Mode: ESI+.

{"title": "S1", "precursor": 279.1012, "charge": "1+", "msms": {"104.053": [432, "C4H10NS+"], "130.050": [130, "C5H8NO3+"], "133.032": [533, "C5H9O2S+ (*C(CCSC)C(=O)O)"], "150.059": [999, "C5H12NO2S+"], "216.069": [108, "C9H14NO3S+ (loss of CH5NO2)"], "262.075": [104, "C10H16NO5S+ (loss of NH3)"], "279.102": [78, "C10H19N2O5S+ (precursor)"]}}
-> [M+H]+, C10H18N2O5S, CSCCC(N=C(O)CCC(N)C(=O)O)C(=O)O, gamma-Glutamylmethionine [level 2]. Elutes at 0.6 min.

{"title": "S2", "precursor": 371.2290, "charge": "1+", "msms": {"116.071": [19, "C5H10NO2+"], "129.066": [22, "C5H9N2O2+"], "129.102": [199, "C6H13N2O+"], "130.087": [239, "C6H12NO2+"], "133.097": [21, "C5H13N2O2+"], "147.113": [385, "C6H15N2O2+"], "171.029": [15, "C7H7O5+"], "192.033": 17, "197.129": [146, "C10H17N2O2+"], "227.103": [23, "C10H15N2O4+"], "239.067": 36, "270.181": [18, "C13H24N3O3+"], "371.230": [999, "C17H31N4O5+ (precursor)"]}}
-> C17H31N4O5+; most likely C17H30N4O5 as [M+H]+. No structure assigned. Class: Polypeptides. Elutes at 0.6 min.
Chance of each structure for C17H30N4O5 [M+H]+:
  Pyroglutamylisoleucyllysine, CCC(C)C(NC(=O)C1CCC(=O)N1)C(=O)NC(CCCCN)C(=O)O: 24%
  PyroGlu-Leu-Lys, CC(C)CC(NC(=O)C1CCC(=O)N1)C(=O)NC(CCCCN)C(=O)O: 18%
  other: 58%

{"title": "S3", "precursor": 319.1502, "charge": "1+", "msms": {"130.050": [57, "C5H8NO3+"], "130.087": [999, "C6H12NO2+"], "144.102": [63, "C7H14NO2+"], "190.108": [161, "C8H16NO4+"], "196.097": [117, "C10H14NO3+"], "242.103": [98, "C11H16NO5+ (loss of C2H7NO2)"], "256.119": [59, "C12H18NO5+ (loss of CH5NO2)"], "302.124": [56, "C13H20NO7+ (loss of NH3)"], "319.151": [69, "C13H23N2O7+ (precursor)"]}}
-> C13H23N2O7+; most likely C13H22N2O7 as [M+H]+. No structure assigned. Elutes at 1.0 min.

{"title": "S4", "precursor": 521.2826, "charge": "1+", "msms": {"132.102": [596, "C6H14NO2+"], "198.113": [61, "C10H16NO3+"], "244.118": [106, "C11H18NO5+"], "261.145": [999, "C11H21N2O5+"], "262.148": 68}}
-> Ion formula C22H41N4O10+; adduct and structure open. Elutes at 1.1 min.

{"title": "S5", "precursor": 284.1400, "charge": "1+", "msms": {"197.129": 42, "225.160": 69, "237.103": [87, "C15H13N2O+ (loss of CH5NO)"], "242.187": 49, "249.103": [328, "C16H13N2O+ (loss of H2O + NH3)"], "266.129": [86, "C16H16N3O+ (loss of H2O)"], "267.113": [999, "C16H15N2O2+ (loss of NH3)"], "268.117": 104, "284.140": [688, "C16H18N3O2+ (precursor)"]}}
-> Ion formula C16H18N3O2+; adduct and structure open. Elutes at 2.3 min.

{"title": "S6", "precursor": 325.0496, "charge": "1+", "msms": {"176.017": [76, "C9H6NOS+"], "204.012": [999, "C10H6NO2S+"], "205.015": 57, "222.022": [457, "C10H8NO3S+"], "268.028": [288, "C11H10NO5S+ (loss of C2H3NO)"], "279.044": [211, "C12H11N2O4S+ (loss of CH2O2)"], "325.049": [297, "C13H13N2O6S+ (precursor)"]}}
-> C13H13N2O6S+; most likely C13H12N2O6S as [M+H]+. No structure assigned. Elutes at 2.8 min.

{"title": "S7", "precursor": 776.3479, "charge": "1+", "msms": {"136.076": [211, "C8H10NO+"], "197.129": [94, "C10H17N2O2+"], "203.103": 999, "225.124": [172, "C11H17N2O3+"], "340.151": 729, "341.154": 55, "366.167": 127, "383.193": 439, "384.197": 49, "411.188": 600, "412.192": 68}}
-> C35H50N7O13+; most likely C35H49N7O13 as [M+H]+. No structure assigned. Elutes at 2.8 min.
Chance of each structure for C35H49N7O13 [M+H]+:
  CC(C)CC(NC(=O)C1CCC(=O)N1)C(=O)NC(CC(=O)O)C(=O)NC(C)C(=O)NC(Cc1ccc(O)cc1)C(=O)N1CCCC1C(=O)NC(CO)C(=O)O (in silico): 10%
  other: 90%

{"title": "S8", "precursor": 755.3956, "charge": "1+", "msms": {"167.082": [40, "C8H11N2O2+"], "184.109": [76, "C8H14N3O2+"], "212.103": [718, "C9H14N3O3+"], "229.155": [999, "C11H21N2O3+"], "230.159": 48, "343.198": 41, "440.251": 320}}
-> C33H55N8O12+; most likely C33H54N8O12 as [M+H]+. No structure assigned. Elutes at 2.9 min.

{"title": "S9", "precursor": 730.3610, "charge": "1+", "msms": {"129.102": [177, "C6H13N2O+"], "147.113": [112, "C6H15N2O2+"], "217.134": [250, "C13H17N2O+"], "226.155": [274, "C11H20N3O2+"], "244.166": [999, "C11H22N3O3+"], "245.129": [41, "C14H17N2O2+"], "245.170": 61, "340.133": 201, "391.235": 48, "459.207": 58, "488.288": 195, "730.361": [658, "C35H52N7O8S+ (precursor)"]}}
-> C35H52N7O8S+; most likely C35H51N7O8S as [M+H]+. No structure assigned. Elutes at 3.1 min.
Chance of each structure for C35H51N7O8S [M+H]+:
  CSCCC(NC(=O)C1CCC(=O)N1)C(=O)N1CCCC1C(=O)NC(Cc1ccccc1)C(=O)N1CCCC1C(=O)NC(CCCCN)C(=O)O (in silico): 23%
  other: 77%

{"title": "S10", "precursor": 633.2525, "charge": "1+", "msms": {"205.119": 51, "251.103": 52, "276.098": [59, "C13H14N3O4+"], "293.125": [177, "C13H17N4O4+"], "361.220": 157, "392.194": 43, "429.141": 113, "479.226": 46, "497.236": 999, "498.239": 170, "633.253": [360, "C28H37N6O11+ (precursor)"]}}
-> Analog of Mirubactin (N=C(N)NCCCC(NC(=O)c1cccc(O)c1O)C(=O)NC(CCCN(C=O)OC(=O)c1cccc(O)c1O)C(=O)O); mass difference +28.0313, +C2H4. Ion C28H37N6O11+, neutral C28H36N6O11. The scaffold is a hypothesis. Elutes at 3.1 min.

{"title": "S11", "precursor": 659.3416, "charge": "1+", "msms": {"120.081": [205, "C8H10N+"], "141.103": [137, "C7H13N2O+"], "169.098": [194, "C8H13N2O2+"], "199.108": [122, "C9H15N2O3+"], "217.134": [87, "C13H17N2O+"], "227.103": 560, "229.119": 120, "245.129": [94, "C14H17N2O2+"], "247.129": 46, "298.156": [41, "C17H20N3O2+"], "316.166": [92, "C17H22N3O3+"], "326.172": [51, "C15H24N3O5+"], "344.182": [999, "C15H26N3O6+"], "345.186": 95, "374.172": 54, "491.251": [161, "C24H35N4O7+"], "659.341": [94, "C32H47N6O9+ (precursor)"]}}
-> C32H47N6O9+; most likely C32H46N6O9 as [M+H]+. No structure assigned. Class: Carboxylic acids and derivatives. Elutes at 3.1 min.
Chance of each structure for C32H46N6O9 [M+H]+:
  CC(N)C(=O)N1CCCC1C(=O)NC(Cc1ccccc1)C(=O)N1CCCC1C(=O)NC(CCC(=O)O)C(=O)NC(C(=O)O)C(C)C (in silico): 23%
  other: 77%

{"title": "S12", "precursor": 546.2203, "charge": "1+", "msms": {"274.188": [114, "C11H24N5O3+"], "276.099": [66, "C13H14N3O4+"], "293.125": [119, "C13H17N4O4+"], "311.135": [245, "C13H19N4O5+"], "410.204": [999, "C18H28N5O6+"], "411.207": 141, "447.152": [158, "C20H23N4O8+ (loss of C5H9NO)"], "546.220": [277, "C25H32N5O9+ (precursor)"]}}
-> C25H32N5O9+; most likely C25H31N5O9 as [M+H]+. No structure assigned. Elutes at 3.5 min.
Chance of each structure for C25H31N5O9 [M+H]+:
  CC(C)C(NC(=O)C(CCCNC(=N)NC(=O)c1cccc(O)c1O)NC(=O)c1cccc(O)c1O)C(=O)O (in silico): 16%
  other: 84%

{"title": "S13", "precursor": 285.1237, "charge": "1+", "msms": {"130.065": [43, "C9H8N+"], "157.076": [999, "C10H9N2+"], "158.080": 51, "159.092": [568, "C10H11N2+"], "185.071": [743, "C11H9N2O+"], "186.075": 51, "241.134": [142, "C15H17N2O+ (loss of CO2)"], "267.113": [41, "C16H15N2O2+ (loss of H2O)"]}}
-> C16H17N2O3+; most likely C16H16N2O3 as [M+H]+. No structure assigned. Elutes at 3.9 min.
Chance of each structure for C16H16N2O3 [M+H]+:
  CC(C)=CC(=O)NC(=Cc1c[nH]c2ccccc12)C(=O)O: 27%
  other: 73%

{"title": "S14", "precursor": 334.2226, "charge": "1+", "msms": {"101.060": [332, "C5H9O2+"], "107.086": [73, "C8H11+"], "109.065": [125, "C7H9O+"], "111.044": [71, "C6H7O2+"], "111.081": [309, "C7H11O+"], "113.060": [999, "C6H9O2+"], "115.076": [292, "C6H11O2+"], "121.101": [130, "C9H13+"], "123.081": [312, "C8H11O+"], "125.060": [101, "C7H9O2+"], "130.065": 212, "131.071": [120, "C6H11O3+"], "137.096": [182, "C9H13O+"], "139.075": [121, "C8H11O2+"], "141.091": [69, "C8H13O2+"], "157.086": [68, "C8H13O3+"], "169.086": [164, "C9H13O3+"], "179.107": [79, "C11H15O2+"], "293.136": 204, "314.222": 73, "314.237": 112, "314.252": 93}}
-> Ion formula C16H32NO6+; adduct and structure open. Elutes at 4.1 min.

{"title": "S15", "precursor": 312.0865, "charge": "1+", "msms": {"144.045": [67, "C9H6NO+"], "167.034": [102, "C8H7O4+"], "177.019": [319, "C9H5O4+"], "195.029": [999, "C9H7O5+"], "196.032": 50, "213.040": 48, "266.082": [151, "C16H12NO3+ (loss of CH2O2)"], "294.077": [114, "C17H12NO4+ (loss of H2O)"], "312.087": [433, "C17H14NO5+ (precursor)"]}}
-> C17H14NO5+; most likely C17H13NO5 as [M+H]+. No structure assigned. Elutes at 4.6 min.

{"title": "S16", "precursor": 299.1392, "charge": "1+", "msms": {"157.076": [54, "C10H9N2+"], "182.081": [44, "C9H12NO3+"], "185.071": [275, "C11H9N2O+"], "217.098": [190, "C12H13N2O2+ (loss of C5H6O)"], "221.108": [58, "C15H13N2+ (loss of C2H6O3)"], "229.061": [68, "C12H9N2O3+ (loss of C5H10)"], "239.118": [60, "C15H15N2O+ (loss of C2H4O2)"], "267.113": [999, "C16H15N2O2+ (loss of CH4O)"], "268.117": 91}}
-> C17H19N2O3+; most likely C17H18N2O3 as [M+H]+. No structure assigned. Elutes at 4.8 min.
Chance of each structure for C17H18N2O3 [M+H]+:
  COC(=O)C(=Cc1c[nH]c2ccccc12)NC(=O)C=C(C)C (in silico): 18%
  other: 82%

{"title": "S17", "precursor": 424.1868, "charge": "1+", "msms": {"274.134": [11, "C18H16N3+"], "290.129": [124, "C18H16N3O+"], "291.133": 10, "332.140": [7, "C20H18N3O2+ (loss of C3H8O3)"], "388.166": [12, "C23H22N3O3+ (loss of 2 H2O)"], "406.177": [93, "C23H24N3O4+ (loss of H2O)"], "407.180": 13, "424.188": [999, "C23H26N3O5+ (precursor)"]}}
-> Best ion formula, uncertain: C23H26N3O5+. Elutes at 5.5 min.

{"title": "S18", "precursor": 714.4092, "charge": "1+", "msms": {"100.076": [183, "C5H10NO+"], "129.102": [999, "C6H13N2O+"], "142.087": [131, "C7H12NO2+"], "155.082": [251, "C7H11N2O2+"], "195.175": [68, "C13H23O+"], "305.259": [173, "C19H33N2O+"], "323.270": [672, "C19H35N2O2+"], "324.273": 77, "332.125": [160, "C16H18N3O5+"], "341.281": [127, "C19H37N2O3+"], "350.136": [45, "C16H20N3O6+"], "392.146": [94, "C18H22N3O7+"]}}
-> C37H56N5O9+; most likely C37H55N5O9 as [M+H]+. No structure assigned. Elutes at 7.6 min.

{"title": "S19", "precursor": 307.1443, "charge": "1+", "msms": {"123.081": [476, "C8H11O+"], "185.071": [171, "C11H9N2O+"], "201.066": [46, "C11H9N2O2+"], "227.082": [999, "C13H11N2O2+ (loss of C6H8)"], "228.085": 59, "229.061": 119, "261.139": [72, "C18H17N2+ (loss of CH2O2)"], "263.155": [60, "C18H19N2+ (loss of CO2)"], "307.144": [827, "C19H19N2O2+ (precursor)"]}}
-> C19H19N2O2+; most likely C19H18N2O2 as [M+H]+. No structure assigned. Elutes at 7.6 min.

{"title": "S20", "precursor": 726.4449, "charge": "1+", "msms": {"126.092": [768, "C7H12NO+"], "129.102": [999, "C6H13N2O+"], "155.082": [254, "C7H11N2O2+"], "223.206": [79, "C15H27O+"], "333.291": [166, "C21H37N2O+"], "351.301": [646, "C21H39N2O2+"], "352.305": 66, "358.140": [84, "C18H20N3O5+"], "369.312": [104, "C21H41N2O3+"], "376.151": [159, "C18H22N3O6+"]}}
-> Ion formula C39H60N5O8+; adduct and structure open. Elutes at 7.9 min.

{"title": "S21", "precursor": 764.4210, "charge": "1+", "msms": {"181.095": [77, "C7H14N2NaO2+"], "228.027": 31, "373.283": 408, "374.287": 47, "414.128": 672, "415.131": 68, "764.422": [999, "C39H59N5NaO9+ (precursor)"]}}
-> C39H59N5NaO9+; most likely C39H59N5O9 as [M+Na]+. No structure assigned. Elutes at 7.9 min.
Chance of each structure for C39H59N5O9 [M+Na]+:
  Nocardimicin C, CCCCCCCCCCCC(OC(=O)C(CCCCN(O)C(C)=O)NC(=O)c1coc(-c2ccccc2O)n1)C(C)C(=O)NC1CCCCNC1=O: 45%
  other: 55%

{"title": "S22", "precursor": 758.4327, "charge": "1+", "msms": {"100.076": [736, "C5H10NO+"], "129.102": [274, "C6H13N2O+"], "140.107": [205, "C8H14NO+"], "141.111": 56, "142.087": [380, "C7H12NO2+"], "145.097": [999, "C6H13N2O2+"], "155.082": [80, "C7H11N2O2+"], "171.077": [262, "C7H11N2O3+"], "205.061": [56, "C10H9N2O3+"], "206.045": 51, "223.206": [127, "C15H27O+"], "332.125": [434, "C16H18N3O5+"], "333.291": [45, "C21H37N2O+"], "349.286": [58, "C21H37N2O2+"], "350.135": [132, "C16H20N3O6+"], "351.301": [278, "C21H39N2O2+"], "367.296": [655, "C21H39N2O3+"], "368.300": 112, "369.313": [71, "C21H41N2O3+"], "374.135": [69, "C18H20N3O6+"], "385.307": [79, "C21H41N2O4+"], "392.146": [277, "C18H22N3O7+"]}}
-> Ion formula C39H60N5O10+; adduct and structure open. Elutes at 7.9 min.

{"title": "S23", "precursor": 650.4172, "charge": "1+", "msms": {"123.081": [68, "C8H11O+"], "130.065": [66, "C9H8N+"], "136.076": [46, "C8H10NO+"], "159.092": [784, "C10H11N2+"], "160.076": [73, "C10H10NO+"], "185.071": [48, "C11H9N2O+"], "187.087": [281, "C11H11N2O+"], "282.280": [301, "C18H36NO+"], "423.338": [238, "C28H43N2O+"], "441.348": [999, "C28H45N2O2+"], "442.352": 140, "451.332": [57, "C29H43N2O2+"], "469.342": [51, "C29H45N2O3+"]}}
-> C38H56N3O6+; most likely C38H55N3O6 as [M+H]+. No structure assigned. Class: Carboxylic acids and derivatives. Elutes at 8.1 min.
Chance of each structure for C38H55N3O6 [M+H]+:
  CCCCCCCCCCCCCCCC(O)CC(=O)NC(Cc1c[nH]c2ccccc12)C(=O)NC(Cc1ccc(O)cc1)C(=O)O (in silico): 19%
  other: 81%

{"title": "S24", "precursor": 808.4467, "charge": "1+", "msms": {"181.095": [71, "C7H14N2NaO2+"], "228.027": 35, "397.057": 38, "414.128": 658, "415.131": 72, "417.310": 157, "443.062": 61, "808.448": [999, "C41H63N5NaO10+ (precursor)"]}}
-> C41H63N5NaO10+; most likely C41H63N5O10 as [M+Na]+. No structure assigned. Class: Carboxylic acids and derivatives. Elutes at 8.2 min.
Chance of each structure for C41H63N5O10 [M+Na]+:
  Nocardimicin D, CCCCCCCCCCCCCC(OC(=O)C(CCCCN(O)C(C)=O)NC(=O)c1coc(-c2ccccc2O)n1)C(C)C(=O)NC1CCCCN(O)C1=O: 43%
  other: 57%

{"title": "S25", "precursor": 282.2794, "charge": "1+", "msms": {"100.076": [109, "C5H10NO+"], "107.086": [118, "C8H11+"], "109.101": [223, "C8H13+"], "111.081": [157, "C7H11O+"], "111.117": [228, "C8H15+"], "114.092": [199, "C6H12NO+"], "121.101": [222, "C9H13+"], "123.117": [135, "C9H15+"], "125.096": [122, "C8H13O+"], "125.133": [73, "C9H17+"], "128.107": [138, "C7H14NO+"], "135.117": [333, "C10H15+"], "139.112": [107, "C9H15O+"], "142.123": [101, "C8H16NO+"], "149.133": [262, "C11H17+"], "151.148": [80, "C11H19+"], "163.148": 171, "177.164": 106, "191.180": 83, "247.243": [584, "C18H31+ (loss of H2O + NH3)"], "265.253": [425, "C18H33O+ (loss of NH3)"], "282.280": [999, "C18H36NO+ (precursor)"]}}
-> Ion formula C18H36NO+; adduct and structure open. Elutes at 8.2 min.

{"title": "S26", "precursor": 800.4816, "charge": "1+", "msms": {"100.076": [748, "C5H10NO+"], "127.087": [48, "C6H11N2O+"], "128.071": [44, "C6H10NO2+"], "145.097": [999, "C6H13N2O2+"], "156.102": [308, "C8H14NO2+"], "171.077": [212, "C7H11N2O3+"], "205.061": [49, "C10H9N2O3+"], "206.045": 95, "251.237": [92, "C17H31O+"], "332.125": [647, "C16H18N3O5+"], "333.128": 63, "350.135": [134, "C16H20N3O6+"], "377.317": [56, "C23H41N2O2+"], "395.328": [607, "C23H43N2O3+"], "396.331": 68, "406.162": [170, "C19H24N3O7+"], "413.338": [85, "C23H45N2O4+"]}}
-> Ion formula C42H66N5O10+; adduct and structure open. Elutes at 8.3 min.

{"title": "S27", "precursor": 786.4641, "charge": "1+", "msms": {"100.076": [803, "C5H10NO+"], "123.042": [109, "C5H5N3O+•"], "123.080": [70, "C8H11O+"], "126.092": [46, "C7H12NO+"], "129.103": [158, "C6H13N2O+"], "137.058": 56, "140.107": [81, "C8H14NO+"], "142.087": [304, "C7H12NO2+"], "145.097": [999, "C6H13N2O2+"], "171.077": [215, "C7H11N2O3+"], "243.077": [63, "C13H11N2O3+"], "251.238": [85, "C17H31O+"], "314.255": [48, "C15H32N5O2+"], "332.125": [363, "C16H18N3O5+"], "350.136": [110, "C16H20N3O6+"], "374.135": [58, "C18H20N3O6+"], "379.333": [115, "C23H43N2O2+"], "392.147": 215, "395.328": [496, "C23H43N2O3+"], "396.330": 93, "413.339": [49, "C23H45N2O4+"], "417.309": 98}}
-> C41H64N5O10+; most likely C41H63N5O10 as [M+H]+. No structure assigned. Elutes at 8.3 min.
Chance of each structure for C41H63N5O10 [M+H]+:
  Nocardimicin D, CCCCCCCCCCCCCC(OC(=O)C(CCCCN(O)C(C)=O)NC(=O)c1coc(-c2ccccc2O)n1)C(C)C(=O)NC1CCCCN(O)C1=O: 44%
  other: 56%

{"title": "S28", "precursor": 593.5513, "charge": "1+", "msms": {"100.124": 31, "105.112": 29, "109.101": [390, "C8H13+"], "111.117": [138, "C8H15+"], "123.042": 45, "123.117": [225, "C9H15+"], "125.133": [56, "C9H17+"], "137.058": 46, "137.133": [102, "C10H17+"], "147.819": 30, "151.148": [80, "C11H19+"], "165.164": [41, "C12H21+"], "197.079": 47, "228.080": 29, "237.110": 28, "237.864": 27, "239.237": [76, "C16H31O+"], "320.864": 31, "324.180": 30, "357.288": 34, "593.551": [999, "C38H73O4+ (precursor)"]}}
-> Ion formula C38H73O4+; adduct and structure open. Elutes at 10.8 min.

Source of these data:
Source: Streptomyces sp.
MS platform: Q Exactive
Preparation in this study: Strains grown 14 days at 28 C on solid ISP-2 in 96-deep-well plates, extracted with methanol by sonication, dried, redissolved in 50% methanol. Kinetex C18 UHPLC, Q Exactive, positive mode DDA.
This injection: medium: ISP-2 agar; extract: methanol; time: 14 days; material: culture extract; method: C18 reversed phase, positive mode DDA, Q Exactive
Study: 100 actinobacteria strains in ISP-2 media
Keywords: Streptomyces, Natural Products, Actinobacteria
